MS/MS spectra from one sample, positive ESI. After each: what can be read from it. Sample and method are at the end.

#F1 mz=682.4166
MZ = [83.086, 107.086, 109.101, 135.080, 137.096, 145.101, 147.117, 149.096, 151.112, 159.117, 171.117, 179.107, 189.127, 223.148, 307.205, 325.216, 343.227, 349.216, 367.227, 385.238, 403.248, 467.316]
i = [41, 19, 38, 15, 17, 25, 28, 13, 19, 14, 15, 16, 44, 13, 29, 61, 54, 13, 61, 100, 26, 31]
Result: Likely formula C36H56O11 ([M+NH4]+, ion C36H60NO11+). Likely class: Steroids and steroid derivatives. tR 3.3 min.
Peaks:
403.248: C24H35O5+
385.238: C24H33O4+
367.227: C24H31O3+
349.216: C24H29O2+
343.227: C22H31O3+
325.216: C22H29O2+
307.205: C22H27O+
223.148: C17H19+
189.127: C13H17O+
179.107: C11H15O2+
171.117: C13H15+
159.117: C12H15+
151.112: C10H15O+
149.096: C10H13O+
147.117: C11H15+
145.101: C11H13+
137.096: C9H13O+
135.080: C9H11O+
109.101: C8H13+
107.086: C8H11+
83.086: C6H11+

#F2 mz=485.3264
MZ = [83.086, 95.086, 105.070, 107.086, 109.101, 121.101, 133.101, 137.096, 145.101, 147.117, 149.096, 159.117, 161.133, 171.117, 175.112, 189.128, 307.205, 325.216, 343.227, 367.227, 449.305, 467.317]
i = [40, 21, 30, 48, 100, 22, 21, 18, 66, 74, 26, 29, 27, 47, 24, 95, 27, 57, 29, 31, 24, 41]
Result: The ion is C30H45O5+. Likely class: Steroids and steroid derivatives. tR 3.2 min.
Peaks:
467.317: C30H43O4+
449.305: C30H41O3+
367.227: C24H31O3+
343.227: C22H31O3+
325.216: C22H29O2+
307.205: C22H27O+
189.128: C13H17O+
175.112: C12H15O+
171.117: C13H15+
161.133: C12H17+
159.117: C12H15+
149.096: C10H13O+
147.117: C11H15+
145.101: C11H13+
137.096: C9H13O+
133.101: C10H13+
121.101: C9H13+
109.101: C8H13+
107.086: C8H11+
105.070: C8H9+
95.086: C7H11+
83.086: C6H11+

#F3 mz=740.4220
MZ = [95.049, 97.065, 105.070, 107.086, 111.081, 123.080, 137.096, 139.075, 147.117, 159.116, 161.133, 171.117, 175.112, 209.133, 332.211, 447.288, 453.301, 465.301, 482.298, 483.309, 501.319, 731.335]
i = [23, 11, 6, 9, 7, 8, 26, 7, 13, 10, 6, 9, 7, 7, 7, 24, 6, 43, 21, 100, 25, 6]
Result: The ion is C38H62NO13+. Likely class: Steroids and steroid derivatives. tR 3.4 min.
Peaks:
501.319: C30H45O6+
483.309: C30H43O5+
482.298: C22H44NO10+
453.301: C29H41O4+
209.133: C16H17+
175.112: C12H15O+
171.117: C13H15+
161.133: C12H17+
159.116: C12H15+
147.117: C11H15+
139.075: C8H11O2+
137.096: C9H13O+
123.080: C8H11O+
111.081: C7H11O+
107.086: C8H11+
105.070: C8H9+
97.065: C6H9O+
95.049: C6H7O+

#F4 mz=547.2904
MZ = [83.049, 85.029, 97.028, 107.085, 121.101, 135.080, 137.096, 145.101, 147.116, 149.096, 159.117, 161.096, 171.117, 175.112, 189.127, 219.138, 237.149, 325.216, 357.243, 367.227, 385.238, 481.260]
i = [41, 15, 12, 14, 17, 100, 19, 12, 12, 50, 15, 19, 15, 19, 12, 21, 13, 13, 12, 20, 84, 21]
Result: The ion is C30H43O9+. Likely class: Steroids and steroid derivatives. tR 2.9 min.
Peaks:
481.260: C29H37O6+
385.238: C24H33O4+
367.227: C24H31O3+
357.243: C23H33O3+
325.216: C22H29O2+
237.149: C14H21O3+
219.138: C14H19O2+
189.127: C13H17O+
175.112: C12H15O+
171.117: C13H15+
161.096: C11H13O+
159.117: C12H15+
149.096: C10H13O+
147.116: C11H15+
145.101: C11H13+
137.096: C9H13O+
135.080: C9H11O+
121.101: C9H13+
107.085: C8H11+
97.028: C5H5O2+
85.029: C4H5O2+
83.049: C5H7O+

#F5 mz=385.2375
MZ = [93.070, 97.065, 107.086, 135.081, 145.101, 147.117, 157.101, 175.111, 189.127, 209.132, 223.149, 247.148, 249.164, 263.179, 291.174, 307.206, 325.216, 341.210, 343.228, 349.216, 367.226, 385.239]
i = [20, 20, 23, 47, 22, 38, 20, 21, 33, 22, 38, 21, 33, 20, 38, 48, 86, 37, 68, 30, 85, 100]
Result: The ion is C24H33O4+. Likely class: Steroids and steroid derivatives. tR 3.1 min.
Peaks:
385.239: C24H33O4+ precursor
367.226: C24H31O3+
349.216: C24H29O2+
343.228: C22H31O3+
341.210: C22H29O3+
325.216: C22H29O2+
307.206: C22H27O+
291.174: C21H23O+
263.179: C20H23+
249.164: C19H21+
223.149: C17H19+
209.132: C16H17+
189.127: C13H17O+
175.111: C12H15O+
157.101: C12H13+
147.117: C11H15+
145.101: C11H13+
135.081: C9H11O+
107.086: C8H11+
97.065: C6H9O+
93.070: C7H9+

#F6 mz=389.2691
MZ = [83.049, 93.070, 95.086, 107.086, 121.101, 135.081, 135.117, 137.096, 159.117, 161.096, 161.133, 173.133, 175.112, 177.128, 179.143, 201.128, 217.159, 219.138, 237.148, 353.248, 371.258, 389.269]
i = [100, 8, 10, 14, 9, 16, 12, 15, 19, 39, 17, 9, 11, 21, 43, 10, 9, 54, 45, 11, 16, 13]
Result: The ion is C24H37O4+. tR 3.0 min.
Peaks:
389.269: C24H37O4+ precursor
371.258: C24H35O3+
353.248: C24H33O2+
237.148: C14H21O3+
219.138: C14H19O2+
217.159: C15H21O+
201.128: C14H17O+
179.143: C12H19O+
177.128: C12H17O+
175.112: C12H15O+
173.133: C13H17+
161.133: C12H17+
161.096: C11H13O+
159.117: C12H15+
137.096: C9H13O+
135.117: C10H15+
135.081: C9H11O+
121.101: C9H13+
107.086: C8H11+
95.086: C7H11+
93.070: C7H9+
83.049: C5H7O+

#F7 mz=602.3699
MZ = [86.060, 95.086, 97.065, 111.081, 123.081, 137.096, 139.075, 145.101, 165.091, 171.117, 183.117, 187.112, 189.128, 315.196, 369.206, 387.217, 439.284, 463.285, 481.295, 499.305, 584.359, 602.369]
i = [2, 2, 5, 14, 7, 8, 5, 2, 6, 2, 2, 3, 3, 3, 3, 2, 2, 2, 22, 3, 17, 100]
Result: The ion is C34H52NO8+. tR 3.2 min.
Peaks:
602.369: C34H52NO8+ precursor
584.359: C34H50NO7+
499.305: C30H43O6+
481.295: C30H41O5+
439.284: C28H39O4+
387.217: C23H31O5+
369.206: C23H29O4+
315.196: C20H27O3+
189.128: C13H17O+
187.112: C13H15O+
183.117: C14H15+
171.117: C13H15+
165.091: C10H13O2+
145.101: C11H13+
139.075: C8H11O2+
137.096: C9H13O+
123.081: C8H11O+
111.081: C7H11O+
97.065: C6H9O+
95.086: C7H11+
86.060: C4H8NO+

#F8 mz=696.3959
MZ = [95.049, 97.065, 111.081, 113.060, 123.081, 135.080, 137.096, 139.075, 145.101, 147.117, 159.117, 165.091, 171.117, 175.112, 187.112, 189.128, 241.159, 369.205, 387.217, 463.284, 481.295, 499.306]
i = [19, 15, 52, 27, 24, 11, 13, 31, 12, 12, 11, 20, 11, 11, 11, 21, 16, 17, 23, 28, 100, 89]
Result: Level 3: C36H54O12 | [M+NH4]+ | arvenin III or isomer | CC(C)(O)C=CC(=O)C(C)(O)C1C(O)CC2(C)C3CC=C4C(CC(OC5OC(CO)C(O)C(O)C5O)C(=O)C4(C)C)C3(C)C(=O)CC12C. Class: Lipids and lipid-like molecules > Steroids and steroid derivatives. tR 3.2 min.
Peaks:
499.306: C30H43O6+
387.217: C23H31O5+
369.205: C23H29O4+
241.159: C17H21O+
189.128: C13H17O+
187.112: C13H15O+
175.112: C12H15O+
171.117: C13H15+
159.117: C12H15+
147.117: C11H15+
145.101: C11H13+
139.075: C8H11O2+
137.096: C9H13O+
135.080: C9H11O+
123.081: C8H11O+
113.060: C6H9O2+
111.081: C7H11O+
97.065: C6H9O+
95.049: C6H7O+

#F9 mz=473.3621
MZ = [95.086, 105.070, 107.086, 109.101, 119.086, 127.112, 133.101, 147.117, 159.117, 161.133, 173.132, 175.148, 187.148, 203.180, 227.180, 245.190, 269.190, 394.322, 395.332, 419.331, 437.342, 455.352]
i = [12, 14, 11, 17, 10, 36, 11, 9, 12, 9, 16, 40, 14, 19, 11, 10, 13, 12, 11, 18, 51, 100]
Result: The ion is C30H49O4+. tR 3.0 min.
Peaks:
455.352: C30H47O3+
437.342: C30H45O2+
419.331: C30H43O+
395.332: C28H43O+
394.322: C28H42O+•
269.190: C19H25O+
245.190: C17H25O+
227.180: C17H23+
203.180: C15H23+
187.148: C14H19+
175.148: C13H19+
173.132: C13H17+
161.133: C12H17+
159.117: C12H15+
147.117: C11H15+
133.101: C10H13+
127.112: C8H15O+
119.086: C9H11+
109.101: C8H13+
107.086: C8H11+
105.070: C8H9+
95.086: C7H11+

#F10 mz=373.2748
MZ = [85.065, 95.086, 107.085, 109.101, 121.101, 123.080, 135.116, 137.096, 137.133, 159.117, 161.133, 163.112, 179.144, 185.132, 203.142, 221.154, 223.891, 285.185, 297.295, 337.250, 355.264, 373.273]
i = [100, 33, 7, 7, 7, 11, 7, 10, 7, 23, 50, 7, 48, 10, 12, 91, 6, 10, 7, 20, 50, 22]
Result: The ion is C24H37O3+. Likely class: Steroids and steroid derivatives. tR 3.3 min.
Peaks:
373.273: C24H37O3+ precursor
355.264: C24H35O2+
285.185: C19H25O2+
221.154: C14H21O2+
203.142: C14H19O+
185.132: C14H17+
179.144: C12H19O+
163.112: C11H15O+
161.133: C12H17+
159.117: C12H15+
137.133: C10H17+
137.096: C9H13O+
135.116: C10H15+
123.080: C8H11O+
121.101: C9H13+
109.101: C8H13+
107.085: C8H11+
95.086: C7H11+
85.065: C5H9O+

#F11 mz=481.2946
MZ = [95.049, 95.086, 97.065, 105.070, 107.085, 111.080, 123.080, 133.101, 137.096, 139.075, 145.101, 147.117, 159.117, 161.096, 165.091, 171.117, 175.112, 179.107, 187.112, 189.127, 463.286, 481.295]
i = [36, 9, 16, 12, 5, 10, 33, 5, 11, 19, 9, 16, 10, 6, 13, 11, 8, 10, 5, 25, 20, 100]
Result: The ion is C30H41O5+. Likely class: Steroids and steroid derivatives. tR 3.2 min.
Peaks:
481.295: C30H41O5+ precursor
463.286: C30H39O4+
189.127: C13H17O+
187.112: C13H15O+
179.107: C11H15O2+
175.112: C12H15O+
171.117: C13H15+
165.091: C10H13O2+
161.096: C11H13O+
159.117: C12H15+
147.117: C11H15+
145.101: C11H13+
139.075: C8H11O2+
137.096: C9H13O+
133.101: C10H13+
123.080: C8H11O+
111.080: C7H11O+
107.085: C8H11+
105.070: C8H9+
97.065: C6H9O+
95.086: C7H11+
95.049: C6H7O+

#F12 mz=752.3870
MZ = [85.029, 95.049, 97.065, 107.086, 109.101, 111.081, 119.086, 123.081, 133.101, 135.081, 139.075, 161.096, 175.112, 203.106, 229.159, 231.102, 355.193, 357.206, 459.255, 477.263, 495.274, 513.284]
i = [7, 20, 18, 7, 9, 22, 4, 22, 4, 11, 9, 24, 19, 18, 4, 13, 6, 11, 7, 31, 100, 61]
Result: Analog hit: Cucurbitacin B 2-O-beta-D-glucoside | CC(=O)OC(C)(C)C=CC(=O)C(C)(O)C1C(O)CC2(C)C3CC=C4C(CC(OC5OC(CO)C(O)C(O)C5O)C(=O)C4(C)C)C3(C)C(=O)CC12C | [M+NH4]+ | delta +13.9793 | +O -H2. Likely C38H54O14, observed as [M+NH4]+. The formula is firmer than the structure. tR 3.2 min.
Peaks:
513.284: C30H41O7+
495.274: C30H39O6+
357.206: C22H29O4+
231.102: C14H15O3+
203.106: C13H15O2+
175.112: C12H15O+
161.096: C11H13O+
139.075: C8H11O2+
135.081: C9H11O+
133.101: C10H13+
123.081: C8H11O+
119.086: C9H11+
111.081: C7H11O+
109.101: C8H13+
107.086: C8H11+
97.065: C6H9O+
95.049: C6H7O+

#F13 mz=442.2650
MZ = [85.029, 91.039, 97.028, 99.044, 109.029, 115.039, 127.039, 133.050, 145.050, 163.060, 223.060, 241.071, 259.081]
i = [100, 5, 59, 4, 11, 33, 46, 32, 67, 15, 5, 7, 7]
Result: [M+NH4]+ of 2-octoxy-6-[[(2S,3R,4S,5R)-3,4,5-trihydroxyoxan-2-yl]oxymethyl]oxane-3,4,5-triol (C19H36O10); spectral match. CCCCCCCCOC1OC(COC2OCC(O)C(O)C2O)C(O)C(O)C1O A positional isomer or stereoisomer could give the same spectrum. (Fatty Acyls). tR 3.1 min.
Peaks:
241.071: C11H13O6+
223.060: C11H11O5+
163.060: C6H11O5+
145.050: C6H9O4+
133.050: C5H9O4+
127.039: C6H7O3+
115.039: C5H7O3+
109.029: C6H5O2+
99.044: C5H7O2+
97.028: C5H5O2+
91.039: C3H7O3+
85.029: C4H5O2+

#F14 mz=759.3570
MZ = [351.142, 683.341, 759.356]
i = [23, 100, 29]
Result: Likely formula C38H56O14 ([M+Na]+, ion C38H56NaO14+). Likely class: Steroids and steroid derivatives. tR 3.3 min.
Ranked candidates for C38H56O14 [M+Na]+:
CC(=O)OC(C)(C)C=CC(=O)C(C)(O)C1C(O)CC2(C)C3CC=C4C(CC(OC5OC(CO)C(O)C(O)C5O)C(=O)C4(C)C)C3(CO)C(=O)CC12C, p=0.06
CC(C)(C=CC(=O)C(C)(O)C1C(O)CC2(C)C3CC=C4C(CC(OC5OC(CO)C(O)C(O)C5O)C(=O)C4(C)C)C3(C)C(=O)CC12C)OC(=O)CO (in silico), p=0.04
not listed, p=0.90
Peaks:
759.356: C38H56NaO14+ precursor
351.142: C16H24NaO7+

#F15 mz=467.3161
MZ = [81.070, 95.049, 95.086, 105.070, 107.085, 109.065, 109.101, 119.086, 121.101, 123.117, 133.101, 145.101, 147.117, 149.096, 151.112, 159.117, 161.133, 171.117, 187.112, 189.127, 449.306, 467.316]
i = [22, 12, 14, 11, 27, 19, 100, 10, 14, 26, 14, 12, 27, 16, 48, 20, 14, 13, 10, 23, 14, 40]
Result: The ion is C30H43O4+. May be an in-source fragment. tR 3.2 min.
Peaks:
467.316: C30H43O4+ precursor
449.306: C30H41O3+
189.127: C13H17O+
187.112: C13H15O+
171.117: C13H15+
161.133: C12H17+
159.117: C12H15+
151.112: C10H15O+
149.096: C10H13O+
147.117: C11H15+
145.101: C11H13+
133.101: C10H13+
123.117: C9H15+
121.101: C9H13+
119.086: C9H11+
109.101: C8H13+
109.065: C7H9O+
107.085: C8H11+
105.070: C8H9+
95.086: C7H11+
95.049: C6H7O+
81.070: C6H9+

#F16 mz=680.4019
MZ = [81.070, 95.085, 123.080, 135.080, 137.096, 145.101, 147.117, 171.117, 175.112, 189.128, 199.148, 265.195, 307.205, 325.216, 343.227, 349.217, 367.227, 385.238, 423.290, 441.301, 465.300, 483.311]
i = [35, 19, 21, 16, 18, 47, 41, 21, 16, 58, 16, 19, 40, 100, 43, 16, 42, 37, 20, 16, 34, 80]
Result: Likely formula C36H54O11 ([M+NH4]+, ion C36H58NO11+). Likely class: Steroids and steroid derivatives. tR 3.2 min.
Peaks:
483.311: C30H43O5+
441.301: C28H41O4+
423.290: C28H39O3+
385.238: C24H33O4+
367.227: C24H31O3+
349.217: C24H29O2+
343.227: C22H31O3+
325.216: C22H29O2+
307.205: C22H27O+
265.195: C20H25+
199.148: C15H19+
189.128: C13H17O+
175.112: C12H15O+
171.117: C13H15+
147.117: C11H15+
145.101: C11H13+
137.096: C9H13O+
135.080: C9H11O+
123.080: C8H11O+
95.085: C7H11+
81.070: C6H9+

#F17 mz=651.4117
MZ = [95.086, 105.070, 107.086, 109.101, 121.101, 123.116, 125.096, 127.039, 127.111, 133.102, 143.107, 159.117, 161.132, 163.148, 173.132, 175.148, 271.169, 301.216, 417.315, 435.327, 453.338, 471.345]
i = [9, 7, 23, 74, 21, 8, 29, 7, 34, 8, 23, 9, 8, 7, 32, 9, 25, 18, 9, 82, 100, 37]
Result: The ion is C36H59O10+. tR 3.3 min.
Peaks:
471.345: C30H47O4+
453.338: C30H45O3+
301.216: C20H29O2+
271.169: C18H23O2+
175.148: C13H19+
173.132: C13H17+
163.148: C12H19+
161.132: C12H17+
159.117: C12H15+
143.107: C8H15O2+
133.102: C10H13+
127.111: C8H15O+
127.039: C6H7O3+
125.096: C8H13O+
123.116: C9H15+
121.101: C9H13+
109.101: C8H13+
107.086: C8H11+
105.070: C8H9+
95.086: C7H11+

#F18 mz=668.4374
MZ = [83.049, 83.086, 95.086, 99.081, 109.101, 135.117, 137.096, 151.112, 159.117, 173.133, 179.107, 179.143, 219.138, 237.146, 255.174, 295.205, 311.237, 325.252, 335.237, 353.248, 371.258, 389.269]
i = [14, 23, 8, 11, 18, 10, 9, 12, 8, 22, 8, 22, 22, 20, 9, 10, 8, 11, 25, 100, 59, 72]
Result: Likely formula C36H58O10 ([M+NH4]+, ion C36H62NO10+). Likely class: Steroids and steroid derivatives. tR 3.0 min.
Peaks:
389.269: C24H37O4+
371.258: C24H35O3+
353.248: C24H33O2+
335.237: C24H31O+
325.252: C23H33O+
311.237: C22H31O+
295.205: C21H27O+
255.174: C18H23O+
219.138: C14H19O2+
179.143: C12H19O+
179.107: C11H15O2+
173.133: C13H17+
159.117: C12H15+
151.112: C10H15O+
137.096: C9H13O+
135.117: C10H15+
109.101: C8H13+
99.081: C6H11O+
95.086: C7H11+
83.086: C6H11+
83.049: C5H7O+

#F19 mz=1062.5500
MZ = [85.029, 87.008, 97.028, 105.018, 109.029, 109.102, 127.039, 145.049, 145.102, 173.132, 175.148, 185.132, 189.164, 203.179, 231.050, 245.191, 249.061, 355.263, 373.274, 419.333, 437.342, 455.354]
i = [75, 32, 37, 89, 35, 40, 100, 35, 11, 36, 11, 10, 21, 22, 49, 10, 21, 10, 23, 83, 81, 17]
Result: Likely formula C51H80O22 ([M+NH4]+, ion C51H84NO22+). Likely class: Prenol lipids. tR 3.3 min.
Peaks:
455.354: C30H47O3+
437.342: C30H45O2+
419.333: C30H43O+
373.274: C24H37O3+
355.263: C24H35O2+
249.061: C9H13O8+
245.191: C17H25O+
231.050: C9H11O7+
203.179: C15H23+
189.164: C14H21+
185.132: C14H17+
175.148: C13H19+
173.132: C13H17+
145.102: C11H13+
145.049: C6H9O4+
127.039: C6H7O3+
109.102: C8H13+
109.029: C6H5O2+
105.018: C3H5O4+
97.028: C5H5O2+
87.008: C3H3O3+
85.029: C4H5O2+

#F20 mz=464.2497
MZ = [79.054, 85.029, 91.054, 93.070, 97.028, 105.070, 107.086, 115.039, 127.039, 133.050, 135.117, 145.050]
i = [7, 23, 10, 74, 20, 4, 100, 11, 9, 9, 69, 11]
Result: [M+NH4]+ of C21H34O10; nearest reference CC1(C)C2CC=C(COC3OC(COC4OCC(O)(CO)C4O)C(O)C(O)C3O)C1C2, or a close isomer. Belongs to Lipids and lipid-like molecules > Prenol lipids. tR 3.1 min.
Peaks:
145.050: C6H9O4+
135.117: C10H15+
133.050: C5H9O4+
127.039: C6H7O3+
115.039: C5H7O3+
107.086: C8H11+
105.070: C8H9+
97.028: C5H5O2+
93.070: C7H9+
91.054: C7H7+
85.029: C4H5O2+
79.054: C6H7+

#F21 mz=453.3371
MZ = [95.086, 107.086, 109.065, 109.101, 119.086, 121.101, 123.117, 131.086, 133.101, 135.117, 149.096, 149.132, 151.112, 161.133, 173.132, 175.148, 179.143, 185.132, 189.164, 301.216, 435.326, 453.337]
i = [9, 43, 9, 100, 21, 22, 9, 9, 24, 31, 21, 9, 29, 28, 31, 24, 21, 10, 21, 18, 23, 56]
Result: The ion is C30H45O3+. tR 3.0 min.
Peaks:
453.337: C30H45O3+ precursor
435.326: C30H43O2+
301.216: C20H29O2+
189.164: C14H21+
185.132: C14H17+
179.143: C12H19O+
175.148: C13H19+
173.132: C13H17+
161.133: C12H17+
151.112: C10H15O+
149.132: C11H17+
149.096: C10H13O+
135.117: C10H15+
133.101: C10H13+
131.086: C10H11+
123.117: C9H15+
121.101: C9H13+
119.086: C9H11+
109.101: C8H13+
109.065: C7H9O+
107.086: C8H11+
95.086: C7H11+

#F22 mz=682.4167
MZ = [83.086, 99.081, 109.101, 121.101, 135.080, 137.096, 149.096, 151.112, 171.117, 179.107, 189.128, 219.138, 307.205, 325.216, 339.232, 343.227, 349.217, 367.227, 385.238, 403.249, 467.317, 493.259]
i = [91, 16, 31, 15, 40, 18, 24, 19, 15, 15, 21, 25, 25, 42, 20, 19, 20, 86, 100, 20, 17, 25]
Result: Likely formula C36H56O11 ([M+NH4]+, ion C36H60NO11+). Likely class: Steroids and steroid derivatives. tR 2.9 min.
Peaks:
403.249: C24H35O5+
385.238: C24H33O4+
367.227: C24H31O3+
349.217: C24H29O2+
343.227: C22H31O3+
339.232: C23H31O2+
325.216: C22H29O2+
307.205: C22H27O+
219.138: C14H19O2+
189.128: C13H17O+
179.107: C11H15O2+
171.117: C13H15+
151.112: C10H15O+
149.096: C10H13O+
137.096: C9H13O+
135.080: C9H11O+
121.101: C9H13+
109.101: C8H13+
99.081: C6H11O+
83.086: C6H11+

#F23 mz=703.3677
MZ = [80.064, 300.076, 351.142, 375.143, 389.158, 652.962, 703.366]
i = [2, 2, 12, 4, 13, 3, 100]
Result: The ion is C36H56NaO12+. Likely class: Steroids and steroid derivatives. tR 3.0 min.
Peaks:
703.366: C36H56NaO12+ precursor
351.142: C16H24NaO7+

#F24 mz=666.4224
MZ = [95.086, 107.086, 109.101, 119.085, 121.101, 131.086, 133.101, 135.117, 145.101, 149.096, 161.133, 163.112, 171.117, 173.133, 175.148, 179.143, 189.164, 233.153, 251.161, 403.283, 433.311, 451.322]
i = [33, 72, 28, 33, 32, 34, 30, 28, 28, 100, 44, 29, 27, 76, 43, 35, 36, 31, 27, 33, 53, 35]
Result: Likely formula C36H56O10 ([M+NH4]+, ion C36H60NO10+). tR 3.1 min.
Peaks:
403.283: C25H39O4+
233.153: C15H21O2+
189.164: C14H21+
179.143: C12H19O+
175.148: C13H19+
173.133: C13H17+
171.117: C13H15+
163.112: C11H15O+
161.133: C12H17+
149.096: C10H13O+
145.101: C11H13+
135.117: C10H15+
133.101: C10H13+
131.086: C10H11+
121.101: C9H13+
119.085: C9H11+
109.101: C8H13+
107.086: C8H11+
95.086: C7H11+

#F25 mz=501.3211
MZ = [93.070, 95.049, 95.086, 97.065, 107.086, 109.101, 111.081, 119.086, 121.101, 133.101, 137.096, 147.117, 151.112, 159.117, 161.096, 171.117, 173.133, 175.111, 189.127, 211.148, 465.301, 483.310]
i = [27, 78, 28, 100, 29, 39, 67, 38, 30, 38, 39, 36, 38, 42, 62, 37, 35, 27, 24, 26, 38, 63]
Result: The ion is C30H45O6+. Likely class: Steroids and steroid derivatives. tR 3.4 min.
Peaks:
483.310: C30H43O5+
465.301: C30H41O4+
211.148: C16H19+
189.127: C13H17O+
175.111: C12H15O+
173.133: C13H17+
171.117: C13H15+
161.096: C11H13O+
159.117: C12H15+
151.112: C10H15O+
147.117: C11H15+
137.096: C9H13O+
133.101: C10H13+
121.101: C9H13+
119.086: C9H11+
111.081: C7H11O+
109.101: C8H13+
107.086: C8H11+
97.065: C6H9O+
95.086: C7H11+
95.049: C6H7O+
93.070: C7H9+

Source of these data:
Species: Cucumis melo and Bacillus subtilis
Acquired on: Q Exactive
Preparation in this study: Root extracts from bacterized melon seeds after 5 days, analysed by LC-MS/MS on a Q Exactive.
Material: seed root
Time: 5 days
Strain: FZB42
Setting: root position: inicio
Study: Bacterized roots 3
